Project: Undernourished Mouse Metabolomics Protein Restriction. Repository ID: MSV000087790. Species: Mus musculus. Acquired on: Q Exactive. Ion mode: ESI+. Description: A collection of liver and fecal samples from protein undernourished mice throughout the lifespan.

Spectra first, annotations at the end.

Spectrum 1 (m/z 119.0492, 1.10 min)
strong (>30%): 91.0541 [C7H7+ (loss of CO)] 119.0491 [C8H7O+ precursor]
medium (5-30%): 65.0387 [C5H5+ (loss of C3H2O)] 72.0807 73.0840
weak (<5%): 75.0284
Spectrum 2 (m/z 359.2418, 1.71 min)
strong (>30%): 70.0651 [C4H8N+] 359.2393 [C15H31N6O4+ precursor]
medium (5-30%): 60.0558 72.0808 [C4H10N+] 84.0441 [C4H6NO+] 86.0963 [C5H12N+] 112.0870 [C5H10N3+] 130.0497 [C5H8NO3+] 147.0765 [C5H11N2O3+] 183.1243 [C8H15N4O+] 229.1294 [C9H17N4O3+] 246.1547 342.2126 [C15H28N5O4+ (loss of NH3)]
weak (<5%): 71.0490 [C4H7O+] 71.0684 129.1021 [C6H13N2O+] 140.0818 [C6H10N3O+] 141.1021 149.9423 314.3753
Spectrum 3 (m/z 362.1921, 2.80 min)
strong (>30%): 70.0651 [C4H8N+] 86.0963 [C5H12N+]
medium (5-30%): 69.0699 [C5H9+] 84.0443 [C4H6NO+] 102.0548 [C4H8NO2+] 120.0655 [C4H10NO3+] 213.0869 [C9H13N2O4+] 215.1390 [C10H19N2O3+] 231.0970 [C9H15N2O5+] 243.1337 [C11H19N2O4+]
weak (<5%): 56.0496 60.0447 66.9437 72.0806 74.0599 [C3H8NO+] 84.0807 116.0709 130.0495 276.0498 276.3232 311.7336 345.9477 362.1912 [C15H28N3O7+ precursor]
Spectrum 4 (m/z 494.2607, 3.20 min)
strong (>30%): 84.0807 [C5H10N+] 129.1021 [C6H13N2O+] 494.2598 [C23H36N5O7+ precursor]
medium (5-30%): 70.0651 [C4H8N+] 84.0441 [C4H6NO+] 86.0962 [C5H12N+] 120.0807 [C8H10N+] 131.0813 [C5H11N2O2+] 159.0763 [C6H11N2O3+] 166.0861 [C9H12NO2+] 240.1338 [C11H18N3O3+]
weak (<5%): 56.0497 60.0445 72.0809 [C4H10N+] 74.0600 86.0600 101.1074 [C5H13N2+] 102.0547 110.0712 113.0705 132.1014 173.0914 205.0971 258.1440 290.1705 329.1805
Spectrum 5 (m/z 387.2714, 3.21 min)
strong (>30%): 70.0651 [C4H8N+] 84.0807 [C5H10N+] 387.2693 [C17H35N6O4+ precursor]
medium (5-30%): 60.0557 71.0491 [C4H7O+] 72.0807 [C4H10N+] 84.0441 [C4H6NO+] 86.0962 [C5H12N+] 112.0868 [C5H10N3+] 115.0864 [C5H11N2O+] 116.0704 [C5H10NO2+] 129.1021 [C6H13N2O+] 157.1086 [C6H13N4O+] 169.1334 [C9H17N2O+] 211.1553 [C10H19N4O+] 257.1603 [C11H21N4O3+] 274.1861 [C11H24N5O3+] 370.2426
weak (<5%): 56.0496 74.0596 88.0754 110.0710 140.0813 [C6H10N3O+] 143.1176 175.1184 [C6H15N4O2+] 183.1488 215.1383 [C10H19N2O3+] 217.1163
Spectrum 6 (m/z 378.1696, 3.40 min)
strong (>30%): 70.0651 [C4H8N+] 72.0807 [C4H10N+]
medium (5-30%): 55.0545 [C4H7+] 56.0496 [C3H6N+] 84.0443 [C4H6NO+] 84.0806 [C5H10N+] 86.0963 [C5H12N+] 102.0549 [C4H8NO2+] 104.0528 [C4H10NS+] 110.0711 [C5H8N3+] 116.0705 [C5H10NO2+] 136.0757 [C8H10NO+] 150.0582 [C5H12NO2S+] 167.0811 [C8H11N2O2+] 201.1231 [C9H17N2O3+] 229.1180 [C10H17N2O4+] 235.1437 [C13H19N2O2+] 261.0898 [C10H17N2O4S+] 263.1391 [C14H19N2O3+]
weak (<5%): 120.0806 129.1020 [C6H13N2O+] 133.0316 169.1331 183.1125 197.1286 213.0867 279.1011 378.1660 [C15H28N3O6S+ precursor]
Spectrum 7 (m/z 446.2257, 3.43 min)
strong (>30%): 70.0651 [C4H8N+] 72.0807 [C4H10N+] 84.0443 [C4H6NO+] 86.0963 [C5H12N+] 101.0707 [C4H9N2O+] 102.0548 [C4H8NO2+] 187.0712 [C7H11N2O4+]
medium (5-30%): 56.0496 [C3H6N+] 74.0599 [C3H8NO+] 84.0806 [C5H10N+] 110.0713 [C5H8N3+] 116.0704 [C5H10NO2+] 129.0655 [C5H9N2O2+] 129.1021 [C6H13N2O+] 130.0497 [C5H8NO3+] 132.1015 [C6H14NO2+] 141.0657 [C6H9N2O2+] 143.1177 [C7H15N2O+] 159.0766 [C6H11N2O3+] 170.0442 [C7H8NO4+] 186.0871 [C7H12N3O3+] 214.1181 [C9H16N3O3+] 243.1334 [C11H19N2O4+] 287.1346 [C11H19N4O5+] 299.2063 [C14H27N4O3+] 315.1297 [C12H19N4O6+] 327.2012 428.2133 [C18H30N5O7+ (loss of H2O)]
Spectrum 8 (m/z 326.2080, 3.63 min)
strong (>30%): 70.0651 [C4H8N+]
medium (5-30%): 86.0963 [C5H12N+] 116.0705 [C5H10NO2+] 183.1490 [C10H19N2O+] 211.1438 [C11H19N2O2+] 229.1541 [C11H21N2O3+ (loss of C5H7NO)] 326.2067 [C16H28N3O4+ precursor]
Spectrum 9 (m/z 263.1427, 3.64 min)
strong (>30%): 56.0497 [C3H6N+] 61.0107 [C2H5S+] 104.0527 [C4H10NS+]
medium (5-30%): 74.0600 [C3H8NO+] 86.0962 [C5H12N+] 116.0704 [C5H10NO2+] 120.0806 [C8H10N+] 132.1018 [C6H14NO2+] 215.1385 [C10H19N2O3+ (loss of CH4S)] 263.1414 [C11H23N2O3S+ precursor]
weak (<5%): 70.0651 141.1022 157.0604 172.1154
Spectrum 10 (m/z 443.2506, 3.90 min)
strong (>30%): 70.0651 [C4H8N+] 229.1542 [C11H21N2O3+]
medium (5-30%): 72.0807 [C4H10N+] 86.0963 [C5H12N+]
weak (<5%): 84.0444 84.0807 [C5H10N+] 110.0712 116.0706 120.0806 129.1021 215.1029
Spectrum 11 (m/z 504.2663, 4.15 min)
strong (>30%): 86.0963 [C5H12N+]
medium (5-30%): 60.0445 [C2H6NO+] 70.0651 [C4H8N+] 72.0807 [C4H10N+] 84.0443 [C4H6NO+] 84.0806 [C5H10N+] 115.0499 [C4H7N2O2+] 120.0807 [C8H10N+] 129.0656 [C5H9N2O2+] 129.1018 [C6H13N2O+] 131.0813 [C5H11N2O2+] 143.1176 [C7H15N2O+] 157.0607 [C6H9N2O3+] 171.1130 [C8H15N2O2+] 175.0714 [C6H11N2O4+] 203.0658 [C7H11N2O5+] 260.0876 [C9H14N3O6+] 327.1641 [C13H27O9+] 345.1762 [C14H25N4O6+] 373.1700 [C15H25N4O7+]
weak (<5%): 56.0496 69.0700 83.0603 [C4H7N2+] 87.0550 [C3H7N2O+] 88.0393 102.0550 132.1017 242.0766
Spectrum 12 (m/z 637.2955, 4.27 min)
strong (>30%): 70.0651 [C4H8N+] 86.0963 [C5H12N+] 637.2942 [C27H46KN6O9+ precursor]
medium (5-30%): 56.0496 [C3H6N+] 72.0807 [C4H10N+] 84.0443 [C4H6NO+] 84.0808 [C5H10N+] 102.0550 [C4H8NO2+] 110.0712 [C5H8N3+] 120.0807 [C8H10N+] 129.1020 [C6H13N2O+] 522.2709
weak (<5%): 55.0545 [C4H7+] 64.0971 74.0601 [C3H8NO+] 87.0552 [C3H7N2O+] 101.0710 [C4H9N2O+] 112.0866 [C5H10N3+] 115.0859 [C5H11N2O+] 132.1021 [C6H14NO2+] 136.0756 [C8H10NO+] 159.0758 175.7974 201.1230 425.0598
Spectrum 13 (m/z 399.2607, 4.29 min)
strong (>30%): 70.0651 [C4H8N+] 86.0963 [C5H12N+] 229.1542 [C11H21N2O3+]
medium (5-30%): 116.0705 [C5H10NO2+] 143.1177 [C7H15N2O+] 171.1127 [C8H15N2O2+] 284.1961 [C14H26N3O3+]
weak (<5%): 69.0699 72.0807 75.0552 [C2H7N2O+] 114.0547 127.0867 155.0817 183.1483 239.1749 256.1645 399.2557 [C19H35N4O5+ precursor]
Spectrum 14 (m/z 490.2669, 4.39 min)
strong (>30%): 70.0651 [C4H8N+] 86.0963 [C5H12N+] 263.1385 [C14H19N2O3+]
medium (5-30%): 72.0807 [C4H10N+] 84.0807 [C5H10N+] 120.0807 [C8H10N+] 141.1020 [C7H13N2O+] 155.1173 [C8H15N2O+] 159.0916 [C10H11N2+] 200.1396 [C9H18N3O2+]
weak (<5%): 51.0068 62.9719 69.0698 84.0445 107.0188 116.0707 [C5H10NO2+] 129.1022 132.8355 183.1129 228.1344 [C10H18N3O3+] 236.8795 320.1602 365.7832 443.2458 443.7966
Spectrum 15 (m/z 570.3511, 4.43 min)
strong (>30%): 70.0651 [C4H8N+] 86.0963 [C5H12N+] 358.1967 [C16H28N3O6+]
medium (5-30%): 72.0807 [C4H10N+] 84.0443 [C4H6NO+] 84.0807 [C5H10N+] 129.1023 [C6H13N2O+] 199.1077 [C9H15N2O3+] 227.1021 [C10H15N2O4+] 243.1332 [C11H19N2O4+]
weak (<5%): 55.0544 69.0699 102.0548 110.0715 120.0806 [C8H10N+] 132.1019 136.0757 185.1649 197.1282 213.1586 229.1544 [C11H21N2O3+] 344.1806
Spectrum 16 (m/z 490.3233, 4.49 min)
strong (>30%): 59.0493 [C3H7O+] 70.0651 86.0963 89.0597 [C4H9O2+] 103.0752 [C5H11O2+] 133.0858 [C6H13O3+] 263.1390
medium (5-30%): 72.0807 73.0279 [C3H5O2+] 84.0808 87.0441 [C4H7O2+] 117.0700 [C9H9+] 120.0807 126.9762 147.1015 [C7H15O3+] 159.0917 177.1120 [C8H17O4+] 200.1378 233.0282 397.7708 473.2936 [C21H45O11+ (loss of NH3)]
Spectrum 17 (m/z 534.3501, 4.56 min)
strong (>30%): 59.0493 [C3H7O+] 70.0650 86.0963 89.0596 [C4H9O2+] 103.0753 [C5H11O2+] 133.0856 [C6H13O3+] 147.1016 [C7H15O3+]
medium (5-30%): 72.0807 74.0602 79.9228 84.0442 84.0806 87.0438 [C4H7O2+] 120.0804 129.1024 141.8236 177.1121 [C8H17O4+] 206.9072 221.1384 [C10H21O5+] 249.2033 282.1331 [C14H20NO5+] 517.3177
weak (<5%): 72.0588 84.9100 176.8361 209.1822 239.7412 471.9062
Spectrum 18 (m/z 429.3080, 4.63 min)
strong (>30%): 86.0963 [C5H12N+]
medium (5-30%): 157.1337 [C8H17N2O+] 185.1280 [C9H17N2O2+] 245.1855 [C12H25N2O3+] 298.2120 [C15H28N3O3+]
weak (<5%): 69.0698 [C5H9+] 180.1022 199.1803 253.1924
Spectrum 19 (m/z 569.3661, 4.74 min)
strong (>30%): 70.0651 [C4H8N+] 86.0964 [C5H12N+] 155.0817 [C7H11N2O2+] 212.1028 [C9H14N3O3+] 569.3646 [C27H49N6O7+ precursor]
medium (5-30%): 84.0811 [C5H10N+] 115.0959 127.0865 [C6H11N2O+] 238.1261 250.8014 297.1922 [C14H25N4O3+] 325.1856 [C15H25N4O4+] 410.2743 [C20H36N5O4+] 438.2695 [C21H36N5O5+]
weak (<5%): 63.9377
Spectrum 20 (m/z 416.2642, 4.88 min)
strong (>30%): 299.2004 [C20H27O2+] 363.2158 [C21H31O5+ (loss of 2 H2O + NH3)]
medium (5-30%): 93.0695 [C7H9+] 95.0853 [C7H11+] 107.0855 [C8H11+] 119.0854 [C9H11+] 139.0754 [C8H11O2+] 143.0861 [C11H11+] 145.1008 [C11H13+] 157.1010 [C12H13+] 159.1163 [C12H15+] 169.1008 [C13H13+] 197.1315 [C15H17+] 199.1479 [C15H19+] 209.1322 [C16H17+] 223.1479 [C17H19+] 225.1273 [C16H17O+] 225.1631 [C17H21+] 253.1948 [C19H25+] 263.1780 269.1536 [C18H21O2+] 281.1899 [C20H25O+] 287.1636 [C18H23O3+] 305.1767 309.1838 327.1939 [C21H27O3+ (loss of H11NO4)] 345.2058 [C21H29O4+ (loss of H9NO3)] 381.2249
Spectrum 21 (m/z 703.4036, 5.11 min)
strong (>30%): 70.0650 [C4H8N+] 72.0807 [C4H10N+] 86.0963 [C5H12N+] 201.1231 [C9H17N2O3+] 229.1180 [C10H17N2O4+] 263.1384 [C14H19N2O3+] 328.1861 [C15H26N3O5+]
medium (5-30%): 84.0444 [C4H6NO+] 84.0807 [C5H10N+] 110.0713 [C5H8N3+] 120.0811 [C8H10N+] 129.1018 [C6H13N2O+] 441.2704 [C21H37N4O6+]
weak (<5%): 137.1049 156.1004 176.0473 659.0529
Spectrum 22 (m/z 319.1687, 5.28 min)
strong (>30%): 86.0963 [C5H12N+] 104.0528 [C4H10NS+] 146.1174 [C7H16NO2+]
medium (5-30%): 55.0544 [C4H7+] 56.0497 [C3H6N+] 61.0108 [C2H5S+] 81.0699 [C6H9+] 98.0599 [C5H8NO+] 146.0633 [C6H12NOS+] 174.0582 [C7H12NO2S+] 301.1550
weak (<5%): 91.0539 119.0852 133.1010

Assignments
1 (119.0492): Composition C8H7O+; not identified further. May be an in-source fragment. (p = 0.99)
2 (359.2418): Likely formula C15H30N6O4 ([M+H]+, ion C15H31N6O4+).
3 (362.1921): Likely formula C15H27N3O7 ([M+H]+, ion C15H28N3O7+). (p = 0.99).
Possible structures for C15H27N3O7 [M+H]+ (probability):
- Ile-Glu-Thr, CCC(C)C(N)C(=O)NC(CCC(=O)O)C(=O)NC(C(=O)O)C(C)O: 25%
- Leu-Glu-Thr, CC(C)CC(N)C(=O)NC(CCC(=O)O)C(=O)NC(C(=O)O)C(C)O: 5%
- not listed: 70%
4 (494.2607): Likely formula C23H35N5O7 ([M+H]+, ion C23H36N5O7+). (p = 0.97).
Possible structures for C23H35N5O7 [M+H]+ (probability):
- CC(NC(=O)C(CCC(=O)O)NC(=O)C(N)CCCCN)C(=O)NC(Cc1ccccc1)C(=O)O (in silico): 21%
- not listed: 79%
5 (387.2714): Likely formula C17H34N6O4 ([M+H]+, ion C17H35N6O4+). (p = 0.99)
6 (378.1696): Likely formula C15H27N3O6S ([M+H]+, ion C15H28N3O6S+). (p = 0.98).
Possible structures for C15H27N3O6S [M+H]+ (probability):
- Val-Glu-Met, CSCCC(NC(=O)C(CCC(=O)O)NC(=O)C(N)C(C)C)C(=O)O: 50%
- not listed: 50%
7 (446.2257): Likely formula C18H31N5O8 ([M+H]+, ion C18H32N5O8+).
8 (326.2080): Likely formula C16H27N3O4 ([M+H]+, ion C16H28N3O4+).
Possible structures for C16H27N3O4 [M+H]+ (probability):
- Pro-Ile-Pro, CCC(C)C(NC(=O)C1CCCN1)C(=O)N1CCCC1C(=O)O: 15%
- Ile-Pro-Pro, CCC(C)C(N)C(=O)N1CCCC1C(=O)N1CCCC1C(=O)O: 8%
- Pro-Leu-Pro, CC(C)CC(NC(=O)C1CCCN1)C(=O)N1CCCC1C(=O)O: 7%
- not listed: 70%
9 (263.1427): Likely formula C11H22N2O3S ([M+H]+, ion C11H23N2O3S+).
Possible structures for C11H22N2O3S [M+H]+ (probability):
- methionylisoleucine, CCC(C)C(NC(=O)C(N)CCSC)C(=O)O: 42%
- Met-Leu, CSCCC(N)C(=O)NC(CC(C)C)C(=O)O: 17%
- not listed: 41%
10 (443.2506): Likely formula C20H34N4O7 ([M+H]+, ion C20H35N4O7+).
Possible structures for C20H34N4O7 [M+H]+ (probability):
- CC(C)CC(NC(=O)C1CCCN1C(=O)C(NC(=O)C(N)CC(=O)O)C(C)C)C(=O)O (in silico): 7%
- CCC(C)C(NC(=O)C1CCCN1C(=O)C(NC(=O)C(N)CC(=O)O)C(C)C)C(=O)O (in silico): 4%
- not listed: 89%
11 (504.2663): Likely formula C21H37N5O9 ([M+H]+, ion C21H38N5O9+).
12 (637.2955): Likely formula C27H46N6O9 ([M+K]+, ion C27H46KN6O9+). Another ion of the same compound would help confirm this.
13 (399.2607): Likely formula C19H34N4O5 ([M+H]+, ion C19H35N4O5+). Likely class: Polypeptides. (p = 1.00).
Possible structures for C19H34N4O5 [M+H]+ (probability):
- CCC(C)C(NC(=O)CN)C(=O)NC(C(=O)N1CCCC1C(=O)O)C(C)CC (in silico): 7%
- CCC(C)C(NC(=O)CN)C(=O)NC(CC(C)C)C(=O)N1CCCC1C(=O)O (in silico): 6%
- not listed: 87%
14 (490.2669): Likely formula C24H35N5O6 ([M+H]+, ion C24H36N5O6+).
Possible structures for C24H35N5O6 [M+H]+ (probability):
- CCC(C)C(NC(=O)C(N)CC(N)=O)C(=O)N1CCCC1C(=O)NC(Cc1ccccc1)C(=O)O (in silico): 17%
- not listed: 83%
15 (570.3511): Likely formula C27H47N5O8 ([M+H]+, ion C27H48N5O8+). Likely class: Polypeptides. (p = 0.99)
16 (490.3233): Composition C21H48NO11+; not identified further. (p = 1.00)
17 (534.3501): Composition C23H52NO12+; not identified further.
18 (429.3080): Likely formula C21H40N4O5 ([M+H]+, ion C21H41N4O5+). Likely class: Polypeptides.
19 (569.3661): Likely formula C27H48N6O7 ([M+H]+, ion C27H49N6O7+). (p = 0.99)
20 (416.2642): Likely formula C21H34O7 ([M+NH4]+, ion C21H38NO7+).
21 (703.4036): Likely formula C35H54N6O9 ([M+H]+, ion C35H55N6O9+).
22 (319.1687): Likely formula C14H26N2O4S ([M+H]+, ion C14H27N2O4S+). Likely class: Carboxylic acids and derivatives. (p = 0.99).
Possible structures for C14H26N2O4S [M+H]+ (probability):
- COC(=O)C(CC(C)C)NC(=O)C(CCSC)NC(C)=O (in silico): 20%
- not listed: 80%
